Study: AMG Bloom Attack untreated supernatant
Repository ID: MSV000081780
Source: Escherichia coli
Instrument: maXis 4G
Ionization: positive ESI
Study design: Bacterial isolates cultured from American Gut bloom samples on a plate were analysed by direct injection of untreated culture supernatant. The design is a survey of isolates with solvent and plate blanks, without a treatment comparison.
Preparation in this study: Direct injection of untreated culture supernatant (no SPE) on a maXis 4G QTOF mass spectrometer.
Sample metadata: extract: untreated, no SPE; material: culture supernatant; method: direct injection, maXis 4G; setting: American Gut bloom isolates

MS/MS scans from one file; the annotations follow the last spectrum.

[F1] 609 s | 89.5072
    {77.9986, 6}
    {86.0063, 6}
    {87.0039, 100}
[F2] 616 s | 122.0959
    {79.0533, 9} C6H7+ (loss of C2H5N)
    {83.9731, 6}
    {88.0233, 16}
    {89.9374, 5}
    {90.9475, 4}
    {97.9461, 3}
    {98.9418, 4}
    {99.9470, 18}
    {105.0698, 100} C8H9+ (loss of NH3)
    {106.0706, 6}
    {106.0880, 4}
    {108.9582, 6}
    {113.9452, 5}
    {113.9626, 4}
    {116.9770, 6}
    {117.9575, 9}
    {122.0978, 13} precursor
[F3] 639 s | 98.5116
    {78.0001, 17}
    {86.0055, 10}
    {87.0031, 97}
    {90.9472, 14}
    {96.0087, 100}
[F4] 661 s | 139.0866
    {81.0454, 8} C4H5N2+ (loss of C3H6O)
    {88.0231, 9}
    {95.0657, 7}
    {109.0763, 25} C6H9N2+ (loss of CH2O)
    {111.0544, 5} C5H7N2O+ (loss of C2H4)
    {121.0553, 11}
    {121.0763, 24} C7H9N2+ (loss of H2O)
    {134.9732, 9}
    {139.0863, 100} precursor

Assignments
F1 (89.5072): Unassigned.
F2 (122.0959): The ion is C8H12N+. Class: Benzene and substituted derivatives.
F3 (98.5116): Unknown.
F4 (139.0866): Likely formula C7H10N2O ([M+H]+, ion C7H11N2O+).
Possible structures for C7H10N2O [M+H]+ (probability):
- 0.20 2-(3-methyloxetan-3-yl)-1H-imidazole, CC1(c2ncc[nH]2)COC1
- 0.05 2-(1H-imidazol-2-yl)but-3-en-1-ol, C=CC(CO)c1ncc[nH]1
- 0.03 (2-prop-2-enylimidazol-1-yl)methanol, C=CCc1nccn1CO
- 0.72 not listed
